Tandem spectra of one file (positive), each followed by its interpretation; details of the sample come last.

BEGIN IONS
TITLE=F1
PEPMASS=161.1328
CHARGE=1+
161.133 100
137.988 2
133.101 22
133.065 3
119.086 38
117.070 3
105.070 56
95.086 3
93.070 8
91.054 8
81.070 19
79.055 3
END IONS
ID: The ion is C12H17+. Observed at 213 s.
Peak assignments: 79.055 = C6H7+ (loss of C6H10); 81.070 = C6H9+ (loss of C6H8); 91.054 = C7H7+ (loss of C5H10); 93.070 = C7H9+ (loss of C5H8); 95.086 = C7H11+ (loss of C5H6); 105.070 = C8H9+ (loss of C4H8); 117.070 = C9H9+ (loss of C3H8); 119.086 = C9H11+ (loss of C3H6); 133.101 = C10H13+ (loss of C2H4); 161.133 = C12H17+ precursor

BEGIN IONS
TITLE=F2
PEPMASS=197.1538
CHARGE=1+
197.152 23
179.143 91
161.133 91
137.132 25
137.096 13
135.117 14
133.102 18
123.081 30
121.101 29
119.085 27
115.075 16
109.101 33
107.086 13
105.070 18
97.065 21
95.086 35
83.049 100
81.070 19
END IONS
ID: The ion is C12H21O2+. Observed at 213 s.
Peak assignments: 81.070 = C6H9+; 83.049 = C5H7O+; 95.086 = C7H11+; 97.065 = C6H9O+; 105.070 = C8H9+ (loss of C4H12O2); 107.086 = C8H11+ (loss of C4H10O2); 109.101 = C8H13+ (loss of C4H8O2); 115.075 = C6H11O2+ (loss of C6H10); 119.085 = C9H11+ (loss of C3H10O2); 121.101 = C9H13+ (loss of C3H8O2); 123.081 = C8H11O+ (loss of C4H10O); 133.102 = C10H13+ (loss of C2H8O2); 135.117 = C10H15+ (loss of C2H6O2); 137.096 = C9H13O+ (loss of C3H8O); 137.132 = C10H17+ (loss of C2H4O2); 161.133 = C12H17+ (loss of 2 H2O); 179.143 = C12H19O+ (loss of H2O); 197.152 = C12H21O2+ precursor

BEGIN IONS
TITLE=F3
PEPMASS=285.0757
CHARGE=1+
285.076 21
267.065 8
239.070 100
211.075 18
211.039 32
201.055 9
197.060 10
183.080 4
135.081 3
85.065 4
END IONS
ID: C16H13O5+; most likely C16H12O5 as [M+H]+. No structure assigned. Observed at 214 s.
Peak assignments: 197.060 = C13H9O2+ (loss of C3H4O3); 201.055 = C12H9O3+ (loss of C4H4O2); 211.039 = C13H7O3+ (loss of C3H6O2); 211.075 = C14H11O2+ (loss of C2H2O3); 239.070 = C15H11O3+ (loss of CH2O2); 267.065 = C16H11O4+ (loss of H2O); 285.076 = C16H13O5+ precursor

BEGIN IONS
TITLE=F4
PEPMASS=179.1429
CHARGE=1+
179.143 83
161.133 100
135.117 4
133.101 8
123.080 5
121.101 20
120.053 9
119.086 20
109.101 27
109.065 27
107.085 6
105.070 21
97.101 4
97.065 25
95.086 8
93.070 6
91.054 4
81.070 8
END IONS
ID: The ion is C12H19O+. Possibly an in-source product of F2. Observed at 214 s.
Peak assignments: 81.070 = C6H9+ (loss of C6H10O); 91.054 = C7H7+ (loss of C5H12O); 93.070 = C7H9+ (loss of C5H10O); 95.086 = C7H11+ (loss of C5H8O); 97.065 = C6H9O+ (loss of C6H10); 97.101 = C7H13+ (loss of C5H6O); 105.070 = C8H9+ (loss of C4H10O); 107.085 = C8H11+ (loss of C4H8O); 109.065 = C7H9O+ (loss of C5H10); 109.101 = C8H13+ (loss of C4H6O); 119.086 = C9H11+ (loss of C3H8O); 121.101 = C9H13+ (loss of C3H6O); 123.080 = C8H11O+ (loss of C4H8); 133.101 = C10H13+ (loss of C2H6O); 135.117 = C10H15+ (loss of C2H4O); 161.133 = C12H17+ (loss of H2O); 179.143 = C12H19O+ precursor

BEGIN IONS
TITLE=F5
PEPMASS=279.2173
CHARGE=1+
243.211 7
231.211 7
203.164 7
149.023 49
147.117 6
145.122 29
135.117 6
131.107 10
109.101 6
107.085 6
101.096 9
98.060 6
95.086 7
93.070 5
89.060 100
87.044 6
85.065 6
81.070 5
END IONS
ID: C14H31O5+; most likely C14H30O5 as [M+H]+. No structure assigned. Class: Organooxygen compounds. Observed at 214 s.
Peak assignments: 81.070 = C6H9+; 85.065 = C5H9O+; 87.044 = C4H7O2+; 89.060 = C4H9O2+; 93.070 = C7H9+; 95.086 = C7H11+; 101.096 = C6H13O+; 107.085 = C8H11+; 109.101 = C8H13+; 131.107 = C7H15O2+; 135.117 = C10H15+; 145.122 = C8H17O2+; 147.117 = C11H15+; 203.164 = C11H23O3+ (loss of C3H8O2)
Structure candidates for C14H30O5 [M+H]+, most likely first: CCCCOCCOCCOCC(C)OCC(C)O (in silico) 10%; CCCCOCCOCCOCCCOCCCO (in silico) 4%; other 86%

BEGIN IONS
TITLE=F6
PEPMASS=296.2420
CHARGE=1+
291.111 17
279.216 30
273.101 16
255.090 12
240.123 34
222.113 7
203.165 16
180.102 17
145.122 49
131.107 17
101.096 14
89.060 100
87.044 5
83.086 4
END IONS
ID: C14H34NO5+; most likely C14H30O5 as [M+NH4]+. No structure assigned. Class: Organooxygen compounds. Observed at 215 s.
Peak assignments: 87.044 = C4H7O2+; 89.060 = C4H9O2+; 101.096 = C6H13O+; 131.107 = C7H15O2+; 145.122 = C8H17O2+; 203.165 = C11H23O3+ (loss of C3H11NO2); 279.216 = C14H31O5+ (loss of NH3)

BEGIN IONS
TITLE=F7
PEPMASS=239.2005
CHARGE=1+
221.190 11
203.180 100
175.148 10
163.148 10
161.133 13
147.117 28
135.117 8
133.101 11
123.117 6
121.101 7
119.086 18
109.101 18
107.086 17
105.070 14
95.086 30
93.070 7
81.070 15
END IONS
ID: C15H27O2+; most likely C15H26O2 as [M+H]+. No structure assigned. Observed at 217 s.
Peak assignments: 81.070 = C6H9+; 93.070 = C7H9+; 95.086 = C7H11+; 105.070 = C8H9+; 107.086 = C8H11+; 109.101 = C8H13+; 119.086 = C9H11+; 121.101 = C9H13+; 123.117 = C9H15+; 135.117 = C10H15+; 161.133 = C12H17+ (loss of C3H10O2); 163.148 = C12H19+ (loss of C3H8O2); 175.148 = C13H19+ (loss of C2H8O2); 203.180 = C15H23+ (loss of 2 H2O); 221.190 = C15H25O+ (loss of H2O)
Structure candidates for C15H26O2 [M+H]+, most likely first: Bisabolol oxide A, CC1=CCC(C2(C)CCC(O)C(C)(C)O2)CC1 22%; Bisabolol oxide B, CC1=CCC(C2(C)CCC(C(C)(C)O)O2)CC1 7%; Armillariol A, CC1=CCC(C(C)=CCC(O)C(C)(C)O)CC1 5%; other 66%

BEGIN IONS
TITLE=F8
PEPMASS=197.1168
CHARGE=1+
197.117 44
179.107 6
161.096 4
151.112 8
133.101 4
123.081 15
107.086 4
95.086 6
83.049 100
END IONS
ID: The ion is C11H17O3+. Observed at 217 s.
Peak assignments: 83.049 = C5H7O+; 95.086 = C7H11+; 107.086 = C8H11+ (loss of C3H6O3); 123.081 = C8H11O+ (loss of C3H6O2); 133.101 = C10H13+ (loss of CH2O2 + H2O); 151.112 = C10H15O+ (loss of CH2O2); 161.096 = C11H13O+ (loss of 2 H2O); 179.107 = C11H15O2+ (loss of H2O); 197.117 = C11H17O3+ precursor

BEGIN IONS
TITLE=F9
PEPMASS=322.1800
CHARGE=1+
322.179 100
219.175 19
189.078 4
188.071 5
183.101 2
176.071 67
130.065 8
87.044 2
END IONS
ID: Ion formula probably C21H24NO2+. Observed at 217 s.
Peak assignments: 130.065 = C9H8N+; 176.071 = C10H10NO2+; 188.071 = C11H10NO2+; 322.179 = C21H24NO2+ precursor

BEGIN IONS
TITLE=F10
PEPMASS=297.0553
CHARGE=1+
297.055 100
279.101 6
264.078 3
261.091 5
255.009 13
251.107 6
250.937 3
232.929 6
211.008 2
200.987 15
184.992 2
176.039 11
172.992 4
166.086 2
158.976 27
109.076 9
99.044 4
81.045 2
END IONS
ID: Tentative: imazalil (C14H14Cl2N2O, [M+H]+), c1cn(CC(OCC=C)c2ccc(Cl)cc2Cl)cn1, or a close isomer. (Benzenoids > Benzene and substituted derivatives). Observed at 219 s.
Peak assignments: 81.045 = C4H5N2+; 109.076 = C6H9N2+; 158.976 = C7H5Cl2+; 172.992 = C8H7Cl2+; 176.039 = C11H9Cl+•; 184.992 = C9H7Cl2+; 200.987 = C9H7Cl2O+ (loss of C5H8N2); 211.008 = C11H9Cl2+ (loss of C3H6N2O); 255.009 = C11H9Cl2N2O+ (loss of C3H6); 297.055 = C14H15Cl2N2O+ precursor

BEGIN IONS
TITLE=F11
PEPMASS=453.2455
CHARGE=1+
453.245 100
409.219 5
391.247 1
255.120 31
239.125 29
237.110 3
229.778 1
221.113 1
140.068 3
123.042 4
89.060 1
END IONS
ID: C22H38NaO8+; most likely C22H38O8 as [M+Na]+. No structure assigned. Observed at 219 s.
Peak assignments: 123.042 = C5H8NaO2+; 237.110 = C11H18NaO4+; 239.125 = C11H20NaO4+; 255.120 = C11H20NaO5+; 409.219 = C20H34NaO7+ (loss of C2H4O); 453.245 = C22H38NaO8+ precursor

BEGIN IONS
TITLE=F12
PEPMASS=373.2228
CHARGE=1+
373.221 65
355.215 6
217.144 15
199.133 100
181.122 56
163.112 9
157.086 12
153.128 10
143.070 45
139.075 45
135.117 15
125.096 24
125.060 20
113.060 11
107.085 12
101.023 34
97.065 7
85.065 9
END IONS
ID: C19H33O7+; most likely C19H32O7 as [M+H]+. No structure assigned. Observed at 219 s.
Peak assignments: 85.065 = C5H9O+; 97.065 = C6H9O+; 101.023 = C4H5O3+; 107.085 = C8H11+; 113.060 = C6H9O2+; 125.060 = C7H9O2+; 125.096 = C8H13O+; 135.117 = C10H15+; 139.075 = C8H11O2+; 143.070 = C7H11O3+; 153.128 = C10H17O+; 157.086 = C8H13O3+; 163.112 = C11H15O+; 181.122 = C11H17O2+; 199.133 = C11H19O3+; 217.144 = C11H21O4+; 373.221 = C19H33O7+ precursor
Structure candidates for C19H32O7 [M+H]+, most likely first: CCC(CC1CCC(C(C)C(=O)O)O1)OC(=O)C(C)C1CCC(CO)O1 (in silico) 13%; other 87%

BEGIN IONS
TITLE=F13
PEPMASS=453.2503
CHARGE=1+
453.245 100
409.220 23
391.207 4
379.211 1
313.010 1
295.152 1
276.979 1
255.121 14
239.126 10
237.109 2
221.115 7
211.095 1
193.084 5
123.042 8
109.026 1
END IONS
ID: No annotation. Observed at 221 s.

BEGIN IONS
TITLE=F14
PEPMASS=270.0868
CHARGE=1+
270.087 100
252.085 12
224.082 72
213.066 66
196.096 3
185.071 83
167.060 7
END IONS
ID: C14H12N3O3+; most likely C14H11N3O3 as [M+H]+. No structure assigned. Class: Carboxylic acids and derivatives. Observed at 222 s.
Peak assignments: 167.060 = C11H7N2+; 185.071 = C11H9N2O+ (loss of C3H3NO2); 213.066 = C12H9N2O2+ (loss of C2H3NO); 224.082 = C13H10N3O+ (loss of CH2O2); 270.087 = C14H12N3O3+ precursor
Structure candidates for C14H11N3O3 [M+H]+, most likely first: O=C(O)CNC(=O)c1nccc2c1[nH]c1ccccc12 (in silico) 13%; O=C(O)CNC(=O)c1cc2c(cn1)[nH]c1ccccc12 (in silico) 7%; other 80%

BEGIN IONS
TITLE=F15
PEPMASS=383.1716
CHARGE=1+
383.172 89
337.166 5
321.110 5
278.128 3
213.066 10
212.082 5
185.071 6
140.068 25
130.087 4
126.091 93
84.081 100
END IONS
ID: C20H23N4O4+; most likely C20H22N4O4 as [M+H]+. No structure assigned. Observed at 222 s.
Peak assignments: 84.081 = C5H10N+; 126.091 = C7H12NO+; 185.071 = C11H9N2O+; 212.082 = C12H10N3O+; 213.066 = C12H9N2O2+; 337.166 = C19H21N4O2+ (loss of CH2O2); 383.172 = C20H23N4O4+ precursor

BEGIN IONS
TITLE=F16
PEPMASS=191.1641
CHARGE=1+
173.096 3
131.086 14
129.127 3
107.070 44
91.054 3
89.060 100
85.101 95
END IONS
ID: C10H23O3+; most likely C10H22O3 as [M+H]+. No structure assigned. Class: Organooxygen compounds. Observed at 224 s.
Peak assignments: 85.101 = C6H13+; 89.060 = C4H9O2+; 107.070 = C4H11O3+ (loss of C6H12)
Structure candidates for C10H22O3 [M+H]+, most likely first: 2-[2-(4-methylpentoxy)ethoxy]ethanol, CC(C)CCCOCCOCCO 7%; 2-[2-(Hexyloxy)ethoxy]ethanol, CCCCCCOCCOCCO 6%; other 87%

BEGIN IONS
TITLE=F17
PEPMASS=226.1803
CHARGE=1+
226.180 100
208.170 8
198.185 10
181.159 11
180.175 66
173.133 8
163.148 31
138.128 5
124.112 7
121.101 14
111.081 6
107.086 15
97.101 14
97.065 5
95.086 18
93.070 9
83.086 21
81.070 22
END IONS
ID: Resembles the [M+H-H2O]+ spectrum of Brassylic acid (O=C(O)CCCCCCCCCCCC(=O)O, m/z 227.1642); the precursor differs by +HN -O. 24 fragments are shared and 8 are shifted. Ion formula C13H24NO2+. Suggests O replaced by NH (such as acid to amide). The scaffold is a hypothesis. Observed at 224 s.
Peak assignments: 81.070 = C6H9+; 83.086 = C6H11+; 93.070 = C7H9+; 95.086 = C7H11+; 97.065 = C6H9O+; 97.101 = C7H13+; 107.086 = C8H11+; 111.081 = C7H11O+; 121.101 = C9H13+; 124.112 = C8H14N+; 138.128 = C9H16N+ (loss of C4H8O2); 163.148 = C12H19+ (loss of CH5NO2); 173.133 = C13H17+ (loss of 2 H2O + NH3); 180.175 = C12H22N+ (loss of CH2O2); 181.159 = C12H21O+ (loss of CH3NO); 208.170 = C13H22NO+ (loss of H2O); 226.180 = C13H24NO2+ precursor

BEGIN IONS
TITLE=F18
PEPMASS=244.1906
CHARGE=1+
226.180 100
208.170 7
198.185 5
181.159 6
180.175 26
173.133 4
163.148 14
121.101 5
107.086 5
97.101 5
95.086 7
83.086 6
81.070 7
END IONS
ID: C13H26NO3+; most likely C13H25NO3 as [M+H]+. No structure assigned. Class: Fatty Acyls. Observed at 224 s.
Peak assignments: 81.070 = C6H9+; 83.086 = C6H11+; 95.086 = C7H11+; 97.101 = C7H13+; 107.086 = C8H11+; 121.101 = C9H13+; 163.148 = C12H19+ (loss of CH7NO3); 173.133 = C13H17+ (loss of H9NO3); 180.175 = C12H22N+ (loss of CH2O2 + H2O); 181.159 = C12H21O+ (loss of CH5NO2); 198.185 = C12H24NO+ (loss of CH2O2); 208.170 = C13H22NO+ (loss of 2 H2O); 226.180 = C13H24NO2+ (loss of H2O)
Structure candidates for C13H25NO3 [M+H]+, most likely first: 13-amino-13-oxotridecanoic acid, NC(=O)CCCCCCCCCCCC(=O)O (in silico) 21%; other 79%

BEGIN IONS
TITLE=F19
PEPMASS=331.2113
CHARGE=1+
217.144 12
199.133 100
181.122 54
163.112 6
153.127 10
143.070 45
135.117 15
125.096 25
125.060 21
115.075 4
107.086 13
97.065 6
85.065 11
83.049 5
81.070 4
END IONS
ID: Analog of Bonactin (CCC(O)CC1CCC(C(C)C(=O)OC(C)CC2CCC(C(C)C(=O)O)O2)O1); mass difference -70.0419, -C4H6O. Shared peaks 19, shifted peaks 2. Ion C17H31O6+, neutral C17H30O6. Treat the relationship as a lead only. Observed at 224 s.
Peak assignments: 81.070 = C6H9+; 83.049 = C5H7O+; 85.065 = C5H9O+; 97.065 = C6H9O+; 107.086 = C8H11+; 115.075 = C6H11O2+; 125.060 = C7H9O2+; 125.096 = C8H13O+; 135.117 = C10H15+; 143.070 = C7H11O3+; 153.127 = C10H17O+; 163.112 = C11H15O+; 181.122 = C11H17O2+; 199.133 = C11H19O3+; 217.144 = C11H21O4+

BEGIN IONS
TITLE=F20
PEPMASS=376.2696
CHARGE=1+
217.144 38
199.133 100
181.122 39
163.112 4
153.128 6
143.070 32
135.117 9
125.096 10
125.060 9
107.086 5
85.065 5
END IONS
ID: C19H38NO6+; most likely C19H34O6 as [M+NH4]+. No structure assigned. Observed at 224 s.
Peak assignments: 85.065 = C5H9O+; 107.086 = C8H11+; 125.060 = C7H9O2+; 125.096 = C8H13O+; 135.117 = C10H15+; 143.070 = C7H11O3+; 153.128 = C10H17O+; 181.122 = C11H17O2+; 199.133 = C11H19O3+; 217.144 = C11H21O4+

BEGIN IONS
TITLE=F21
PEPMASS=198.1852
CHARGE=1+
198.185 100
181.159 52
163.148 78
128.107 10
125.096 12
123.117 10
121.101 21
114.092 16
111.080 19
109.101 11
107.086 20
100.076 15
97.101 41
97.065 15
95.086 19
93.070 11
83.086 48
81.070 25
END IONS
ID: The ion is C12H24NO+. Observed at 225 s.
Peak assignments: 81.070 = C6H9+; 83.086 = C6H11+; 93.070 = C7H9+; 95.086 = C7H11+; 97.065 = C6H9O+; 97.101 = C7H13+; 100.076 = C5H10NO+ (loss of C7H14); 107.086 = C8H11+ (loss of C4H13NO); 109.101 = C8H13+ (loss of C4H11NO); 111.080 = C7H11O+ (loss of C5H13N); 114.092 = C6H12NO+ (loss of C6H12); 121.101 = C9H13+ (loss of C3H11NO); 123.117 = C9H15+ (loss of C3H9NO); 125.096 = C8H13O+ (loss of C4H11N); 128.107 = C7H14NO+ (loss of C5H10); 163.148 = C12H19+ (loss of H2O + NH3); 181.159 = C12H21O+ (loss of NH3); 198.185 = C12H24NO+ precursor

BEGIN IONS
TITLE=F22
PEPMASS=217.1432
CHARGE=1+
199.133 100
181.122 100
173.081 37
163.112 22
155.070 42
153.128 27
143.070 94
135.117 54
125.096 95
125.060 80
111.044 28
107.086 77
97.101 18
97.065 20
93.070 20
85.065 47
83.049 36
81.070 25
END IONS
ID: The ion is C11H21O4+. Class: Oxolanes. Possibly an in-source product of F20. Observed at 225 s.
Peak assignments: 81.070 = C6H9+; 83.049 = C5H7O+; 85.065 = C5H9O+; 93.070 = C7H9+; 97.065 = C6H9O+; 97.101 = C7H13+; 107.086 = C8H11+; 111.044 = C6H7O2+; 125.096 = C8H13O+ (loss of C3H8O3); 135.117 = C10H15+ (loss of CH6O4); 143.070 = C7H11O3+ (loss of C4H10O); 153.128 = C10H17O+ (loss of CH2O2 + H2O); 155.070 = C8H11O3+ (loss of C3H10O); 163.112 = C11H15O+ (loss of 3 H2O); 173.081 = C8H13O4+ (loss of C3H8); 181.122 = C11H17O2+ (loss of 2 H2O); 199.133 = C11H19O3+ (loss of H2O)

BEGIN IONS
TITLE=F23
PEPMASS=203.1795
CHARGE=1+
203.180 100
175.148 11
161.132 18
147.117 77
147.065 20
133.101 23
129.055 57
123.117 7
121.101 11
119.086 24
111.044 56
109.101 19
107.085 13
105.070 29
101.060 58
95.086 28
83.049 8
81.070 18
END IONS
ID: The ion is C15H23+. Observed at 225 s.
Peak assignments: 81.070 = C6H9+; 95.086 = C7H11+; 105.070 = C8H9+ (loss of C7H14); 107.085 = C8H11+ (loss of C7H12); 109.101 = C8H13+ (loss of C7H10); 119.086 = C9H11+ (loss of C6H12); 121.101 = C9H13+ (loss of C6H10); 123.117 = C9H15+ (loss of C6H8); 133.101 = C10H13+ (loss of C5H10); 147.117 = C11H15+ (loss of C4H8); 161.132 = C12H17+ (loss of C3H6); 175.148 = C13H19+ (loss of C2H4); 203.180 = C15H23+ precursor

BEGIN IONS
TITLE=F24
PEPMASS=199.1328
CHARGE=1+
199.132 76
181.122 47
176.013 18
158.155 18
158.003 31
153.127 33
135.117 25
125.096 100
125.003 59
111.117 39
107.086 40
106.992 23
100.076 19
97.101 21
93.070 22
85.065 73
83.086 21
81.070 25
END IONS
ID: The ion is C11H19O3+. Observed at 226 s.
Peak assignments: 81.070 = C6H9+; 83.086 = C6H11+; 85.065 = C5H9O+; 93.070 = C7H9+; 97.101 = C7H13+; 107.086 = C8H11+ (loss of C3H8O3); 111.117 = C8H15+ (loss of C3H4O3); 125.096 = C8H13O+ (loss of C3H6O2); 135.117 = C10H15+ (loss of CH2O2 + H2O); 153.127 = C10H17O+ (loss of CH2O2); 181.122 = C11H17O2+ (loss of H2O); 199.132 = C11H19O3+ precursor

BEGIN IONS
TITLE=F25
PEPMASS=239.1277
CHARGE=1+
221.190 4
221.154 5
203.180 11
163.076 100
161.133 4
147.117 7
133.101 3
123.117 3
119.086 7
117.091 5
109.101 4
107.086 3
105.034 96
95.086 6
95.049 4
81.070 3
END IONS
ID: C13H19O4+; most likely C13H18O4 as [M+H]+. No structure assigned. Class: Benzene and substituted derivatives. Observed at 226 s.
Peak assignments: 95.086 = C7H11+; 105.034 = C7H5O+; 117.091 = C6H13O2+; 119.086 = C9H11+; 147.117 = C11H15+ (loss of C2H4O4); 163.076 = C10H11O2+ (loss of C3H8O2)

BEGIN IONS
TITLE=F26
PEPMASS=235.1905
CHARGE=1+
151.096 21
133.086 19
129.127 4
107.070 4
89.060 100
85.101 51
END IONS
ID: The ion is C12H27O4+. Class: Organooxygen compounds. Observed at 228 s.
Peak assignments: 85.101 = C6H13+; 89.060 = C4H9O2+; 133.086 = C6H13O3+; 151.096 = C6H15O4+ (loss of C6H12)

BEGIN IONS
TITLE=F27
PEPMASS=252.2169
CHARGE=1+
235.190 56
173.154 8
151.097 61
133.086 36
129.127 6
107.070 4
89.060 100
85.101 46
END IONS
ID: C12H30NO4+; most likely C12H26O4 as [M+NH4]+. No structure assigned. Class: Organooxygen compounds. Observed at 229 s.
Peak assignments: 85.101 = C6H13+; 89.060 = C4H9O2+; 107.070 = C4H11O3+; 129.127 = C8H17O+; 133.086 = C6H13O3+; 151.097 = C6H15O4+; 173.154 = C10H21O2+ (loss of C2H9NO2); 235.190 = C12H27O4+ (loss of NH3)
Structure candidates for C12H26O4 [M+NH4]+, most likely first: 2-[2-(2-hexoxyethoxy)ethoxy]ethanol, CCCCCCOCCOCCOCCO 30%; 2-[2-[2-(4-methylpentoxy)ethoxy]ethoxy]ethanol, CC(C)CCCOCCOCCOCCO 4%; other 66%

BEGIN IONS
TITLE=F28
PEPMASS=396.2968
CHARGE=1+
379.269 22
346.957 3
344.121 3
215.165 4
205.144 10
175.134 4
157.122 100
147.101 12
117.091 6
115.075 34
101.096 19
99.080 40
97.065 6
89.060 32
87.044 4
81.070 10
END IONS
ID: Level 4: C20H37N5O3 | [M+H]+. Observed at 229 s.
Peak assignments: 81.070 = C6H9+; 87.044 = C4H7O2+; 97.065 = C6H9O+; 99.080 = C6H11O+; 101.096 = C6H13O+; 115.075 = C6H11O2+; 117.091 = C6H13O2+; 147.101 = C7H15O3+; 157.122 = C9H17O2+; 205.144 = C11H17N4+; 215.165 = C12H23O3+; 379.269 = C20H35N4O3+ (loss of NH3)

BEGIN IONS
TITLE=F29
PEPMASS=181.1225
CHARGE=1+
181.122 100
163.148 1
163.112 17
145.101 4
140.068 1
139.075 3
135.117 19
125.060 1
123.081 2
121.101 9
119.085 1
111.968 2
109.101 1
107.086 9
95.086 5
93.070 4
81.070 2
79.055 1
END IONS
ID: Putatively Dihydroactinidiolide (C11H16O2, [M+H]+): CC1(C)CCCC2(C)OC(=O)C=C12 No standard was run, so an isomer is possible. (Benzofurans). Observed at 232 s.
Peak assignments: 79.055 = C6H7+; 81.070 = C6H9+; 93.070 = C7H9+ (loss of C4H8O2); 95.086 = C7H11+ (loss of C4H6O2); 107.086 = C8H11+ (loss of C3H6O2); 109.101 = C8H13+ (loss of C3H4O2); 119.085 = C9H11+ (loss of C2H6O2); 121.101 = C9H13+ (loss of C2H4O2); 123.081 = C8H11O+ (loss of C3H6O); 125.060 = C7H9O2+ (loss of C4H8); 135.117 = C10H15+ (loss of CH2O2); 139.075 = C8H11O2+ (loss of C3H6); 145.101 = C11H13+ (loss of 2 H2O); 163.112 = C11H15O+ (loss of H2O); 181.122 = C11H17O2+ precursor

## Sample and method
Sample origin: Amycolatopsis
MS platform: Q-Exactive
Study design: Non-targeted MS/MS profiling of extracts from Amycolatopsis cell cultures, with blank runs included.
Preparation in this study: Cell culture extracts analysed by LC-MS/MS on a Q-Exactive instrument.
Method: Q-Exactive LC-MS/MS
Material: cell culture extract
Data set: Amycolatopsis Extracts
Tags: Amycolatopsis, LC-MS/MS, extracts
